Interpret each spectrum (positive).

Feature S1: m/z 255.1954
(69.0702,355) C5H9+,(95.0856,502) C7H11+,(98.9843,758),(107.0857,527) C8H11+,(109.1014,934) C8H13+,(121.1014,673) C9H13+,(135.1171,365) C10H15+,(137.0965,331) C9H13O+,(161.1325,315) C12H17+,(177.1640,384) C13H21+,(179.1433,330) C12H19O+,(191.1798,752) C14H23+,(219.1744,529) C15H23O+,(237.1850,1000) C15H25O2+
What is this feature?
Composition C15H27O3+; not identified further. Retention 335 s.

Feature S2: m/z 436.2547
(57.0339,189) C3H5O+,(59.0496,197) C3H7O+,(69.0702,181) C5H9+,(73.0650,175) C4H9O+,(89.0598,1000) C4H9O2+,(95.0855,171) C7H11+,(97.0649,521) C6H9O+,(99.0441,908) C5H7O2+,(113.0599,343) C6H9O2+,(123.0806,170) C8H11O+,(133.0862,372) C6H13O3+,(183.1747,551) C12H23O+,(195.1230,175) C8H19O5+,(239.1488,237) C10H23O6+
Identity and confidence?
Ion C20H38NO9+, likely [M+NH4]+ of C20H34O9; structure open. Retention 336 s.

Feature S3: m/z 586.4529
(87.0441,42) C4H7O2+,(89.0598,1000) C4H9O2+,(90.0631,43),(133.0863,706) C6H13O3+,(134.0896,52),(177.1124,166) C8H17O4+,(239.1489,82) C10H23O6+,(283.1753,51) C12H27O7+,(371.2277,243) C16H35O9+,(372.2311,48)
What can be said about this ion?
Ion C29H64NO10+, likely [M+NH4]+ of C29H60O10; structure open. Retention 337 s.

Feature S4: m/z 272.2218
(81.0700,117) C6H9+,(95.0855,248) C7H11+,(107.0856,167) C8H11+,(109.1013,342) C8H13+,(113.0599,166) C6H9O2+,(121.1014,213) C9H13+,(135.1171,148) C10H15+,(161.1325,136) C12H17+,(177.1640,118) C13H21+,(191.1797,443) C14H23+,(219.1745,340) C15H23O+,(237.1849,1000) C15H25O2+,(238.1884,229),(255.1955,353) C15H27O3+
What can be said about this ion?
Composition C15H30NO3+; not identified further. Retention 339 s.

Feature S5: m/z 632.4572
(57.0704,192) C4H9+,(71.0858,295) C5H11+,(73.0650,62) C4H9O+,(87.0441,86) C4H7O2+,(89.0597,1000) C4H9O2+,(90.0631,48),(117.0911,61) C6H13O2+,(133.0862,385) C6H13O3+,(177.1124,96) C8H17O4+
Best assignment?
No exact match. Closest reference: Polidocanol, CCCCCCCCCCCCOCCOCCOCCOCCOCCOCCOCCOCCOCCO ([M+NH4]+ 600.4681), shifted by +31.9898 (+O2). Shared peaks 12, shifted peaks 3. Likely C30H62O12, observed as [M+NH4]+. Reads as two more oxygens. The link is tentative. Retention 340 s.

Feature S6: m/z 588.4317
(57.0704,180) C4H9+,(69.0702,43) C5H9+,(71.0858,315) C5H11+,(73.0651,57) C4H9O+,(87.0442,64) C4H7O2+,(89.0598,1000) C4H9O2+,(90.0631,65),(133.0862,413) C6H13O3+,(134.0896,53),(177.1124,85) C8H17O4+,(201.1853,43) C12H25O2+
What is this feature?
Ion C28H62NO11+, likely [M+NH4]+ of C28H58O11; structure open. Retention 341 s.
Ranked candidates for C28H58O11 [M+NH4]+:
  CCCCCCCCOCCOCCOCCOCCOCCOCCOCCOCCOCCOCCO (50%)
  CCCCC(CC)COCCOCCOCCOCCOCCOCCOCCOCCOCCOCCO (6%)
  not listed (44%)

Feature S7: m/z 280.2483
(57.0704,684) C4H9+,(69.0702,255) C5H9+,(71.0858,595) C5H11+,(81.0700,262) C6H9+,(83.0857,242) C6H11+,(89.0598,1000),(95.0492,224) C6H7O+,(95.0856,368) C7H11+,(109.1015,270) C8H13+,(123.0807,323) C8H11O+,(133.0863,265),(151.0967,704) C6H15O4+,(235.1330,759),(263.2221,269) C14H31O4+
What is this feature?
Ion C14H34NO4+, likely [M+NH4]+ of C14H30O4; structure open. Retention 342 s.

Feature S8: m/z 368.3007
(57.0704,202) C4H9+,(69.0702,46) C5H9+,(71.0858,392) C5H11+,(73.0650,43) C4H9O+,(89.0598,1000) C4H9O2+,(90.0631,46),(133.0862,450) C6H13O3+,(177.1124,74) C8H17O4+,(201.1855,60) C12H25O2+,(239.1489,117) C10H23O6+,(351.2741,207) C18H39O6+,(352.2772,40)
Identity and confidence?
Ion C18H42NO6+, likely [M+NH4]+ of C18H38O6; structure open. Retention 342 s.
Ranked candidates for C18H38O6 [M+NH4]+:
  3,6,9,12,15-Pentaoxatricosan-1-ol, CCCCCCCCOCCOCCOCCOCCOCCO (29%)
  CCC(C)CCCCOCCOCCOCCOCCOCCO (11%)
  not listed (60%)

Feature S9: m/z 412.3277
(57.0704,194) C4H9+,(69.0702,42) C5H9+,(71.0858,332) C5H11+,(73.0650,50) C4H9O+,(89.0597,1000) C4H9O2+,(90.0631,43),(133.0862,433) C6H13O3+,(134.0896,44),(177.1124,97) C8H17O4+,(201.1852,70) C12H25O2+,(283.1750,60) C12H27O7+,(395.3001,84) C20H43O7+
Which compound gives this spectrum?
Ion C20H46NO7+, likely [M+NH4]+ of C20H42O7; structure open. Likely class: Organooxygen compounds. Retention 342 s.
Ranked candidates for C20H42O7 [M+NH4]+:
  CCCCCCCCOCCOCCOCCOCCOCCOCCO (47%)
  CCCCC(CC)COCCOCCOCCOCCOCCOCCO (4%)
  not listed (49%)

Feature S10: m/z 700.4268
(87.0442,167) C4H7O2+,(89.0598,1000) C4H9O2+,(105.0700,762) C8H9+,(119.0496,50) C8H7O+,(121.0650,753) C8H9O+,(122.0685,74),(131.0860,99) C10H11+,(133.0862,522) C6H13O3+,(147.0808,144) C10H11O+,(149.0961,84) C10H13O+,(165.0913,82) C10H13O2+,(177.1125,80) C8H17O4+,(225.1279,55) C16H17O+,(269.1536,94) C18H21O2+
Best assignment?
Ion C36H62NO12+, likely [M+NH4]+ of C36H58O12; structure open. Retention 345 s.

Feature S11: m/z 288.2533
(70.0654,80) C4H8N+,(88.0758,524) C4H10NO+,(106.0864,1000) C4H12NO2+,(107.0897,48),(227.2006,188) C14H27O2+,(288.2533,119) C16H34NO3+ (precursor)
Best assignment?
Neutral formula C16H33NO3 ([M+H]+); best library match Lauryl diethanolamide, SMILES CCCCCCCCCCCC(=O)N(CCO)CCO. The spectrum does not place double bonds or branches. Retention 345 s.

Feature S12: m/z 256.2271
(55.0547,280) C4H7+,(67.0546,410) C5H7+,(69.0702,763) C5H9+,(81.0700,763) C6H9+,(83.0856,597) C6H11+,(95.0855,1000) C7H11+,(97.1012,754) C7H13+,(109.1013,551) C8H13+,(111.1170,309) C8H15+,(121.1014,480) C9H13+,(123.1170,298) C9H15+,(203.1797,514) C15H23+,(221.1900,297) C15H25O+,(240.0967,499)
Identity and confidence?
Composition C15H30NO2+; not identified further. Retention 347 s.

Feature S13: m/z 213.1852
(57.0340,301) C3H5O+,(67.0546,232) C5H7+,(69.0702,228) C5H9+,(71.0495,234) C4H7O+,(81.0701,832) C6H9+,(83.0857,285) C6H11+,(85.0649,228) C5H9O+,(95.0856,1000) C7H11+,(107.0856,322) C8H11+,(109.1014,364) C8H13+,(121.1014,458),(135.1171,285) C10H15+,(177.1641,312) C13H21+,(213.1852,894) C13H25O2+ (precursor)
What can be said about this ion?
Ion C13H25O2+, likely [M+H]+ of C13H24O2; structure open. Retention 347 s.

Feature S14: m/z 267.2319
(67.0546,163) C5H7+,(69.0702,157) C5H9+,(81.0700,264) C6H9+,(83.0857,199) C6H11+,(85.0649,186) C5H9O+,(95.0856,497) C7H11+,(107.0857,323) C8H11+,(109.1014,1000) C8H13+,(119.0858,110) C9H11+,(121.1014,284) C9H13+,(123.1170,440) C9H15+,(127.1120,129) C8H15O+,(135.1171,354) C10H15+,(191.1798,148) C14H23+
What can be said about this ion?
Ion C17H31O2+, likely [M+H]+ of C17H30O2; structure open. Retention 348 s.

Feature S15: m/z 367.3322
(69.0702,49) C5H9+,(81.0701,51) C6H9+,(83.0856,45) C6H11+,(109.1013,52) C8H13+,(123.0806,69) C8H11O+,(149.1326,57) C11H17+,(166.1592,60) C11H20N+,(183.1859,648) C11H23N2+,(184.1701,42) C11H22NO+,(184.1893,86),(301.1749,87),(349.3214,508) C22H41N2O+,(350.3250,111),(367.3320,1000) C22H43N2O2+ (precursor)
Identity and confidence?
Ion formula probably C22H43N2O2+. Retention 349 s.
Ranked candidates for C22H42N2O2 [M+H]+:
  1,13-diazacyclotetracosane-2,14-dione, O=C1CCCCCCCCCCNC(=O)CCCCCCCCCCN1 (29%)
  not listed (71%)

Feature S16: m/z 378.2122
(55.0547,384) C4H7+,(57.0340,1000) C3H5O+,(59.0496,373) C3H7O+,(71.0495,487) C4H7O+,(85.0649,598) C5H9O+,(89.0598,490) C4H9O2+,(97.0649,697) C6H9O+,(99.0441,666) C5H7O2+,(101.0598,370) C5H9O2+,(113.0598,299) C6H9O2+,(115.0755,458) C6H11O2+,(123.0807,249) C8H11O+,(141.0913,513) C8H13O2+,(151.0967,617) C6H15O4+
Identity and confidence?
Composition C17H32NO8+; not identified further. Retention 350 s.
Ranked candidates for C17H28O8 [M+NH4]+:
  C(OCC(COCC1CO1)(COCC1CO1)COCC1CO1)C1CO1 (23%)
  not listed (77%)

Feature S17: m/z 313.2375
(69.0702,203) C5H9+,(81.0700,300) C6H9+,(83.0857,340) C6H11+,(95.0492,481) C6H7O+,(95.0856,473) C7H11+,(107.0856,253) C8H11+,(109.1014,1000) C8H13+,(121.1014,277) C9H13+,(123.1170,342) C9H15+,(125.0964,220) C8H13O+,(135.1171,232) C10H15+,(149.1326,211) C11H17+,(163.1116,194) C11H15O+,(279.2320,335)
Which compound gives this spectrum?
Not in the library, but it fragments like FA 18:2;O offset by +15.9949 = +O. (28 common, 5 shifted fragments) Likely C18H32O4, observed as [M+H]+. The scaffold is a hypothesis. Retention 351 s.

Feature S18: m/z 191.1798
(55.0547,152) C4H7+,(69.0702,233) C5H9+,(83.0857,309) C6H11+,(93.0699,221) C7H9+,(95.0856,490) C7H11+,(97.1013,144) C7H13+,(107.0856,468) C8H11+,(109.1013,393) C8H13+,(110.0089,154),(121.1014,864) C9H13+,(128.0195,488),(135.1171,979) C10H15+,(149.1326,271) C11H17+,(191.1797,1000) C14H23+ (precursor)
Which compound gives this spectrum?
Composition C14H23+; not identified further. Retention 352 s.

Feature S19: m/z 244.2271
(62.0605,675) C2H8NO+,(69.0702,400) C5H9+,(83.0857,243) C6H11+,(95.0855,691) C7H11+,(107.0856,222) C8H11+,(109.1013,612) C8H13+,(121.1014,412) C9H13+,(123.1170,374) C9H15+,(135.1171,396),(149.1326,443) C11H17+,(151.1483,725) C11H19+,(191.1797,1000) C14H23+,(192.1833,182),(227.2006,680) C14H27O2+
Which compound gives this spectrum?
[M+H]+ of NAE 12:0, C14H29NO2 (rule-based lipid annotation). Retention 353 s.

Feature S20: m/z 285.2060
(67.0546,590) C5H7+,(69.0702,531) C5H9+,(81.0701,648) C6H9+,(93.0699,438) C7H9+,(95.0856,911) C7H11+,(107.0857,448) C8H11+,(109.1014,734) C8H13+,(121.1014,736) C9H13+,(135.1172,467) C10H15+,(147.1171,516) C11H15+,(203.1798,427) C15H23+,(249.1850,841) C16H25O2+,(251.2007,535),(285.2061,1000) C16H29O4+ (precursor)
What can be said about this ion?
Level 3: related to the [M+H]+ ion of Neodihydroprotolichesterinic acid, CC1C(=O)OC(CCCCCCCCCC(C)(C)C)C1C(=O)O, with -C3H6 (-42.0470 Da). 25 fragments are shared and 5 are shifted. Likely C16H28O4, observed as [M+H]+. Treat the relationship as a lead only. Retention 354 s.

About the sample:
MS platform: Q Exactive
Study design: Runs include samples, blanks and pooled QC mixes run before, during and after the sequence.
Run type: blank
Project: Laboratory UC Berkeley Metabolomics
Accession: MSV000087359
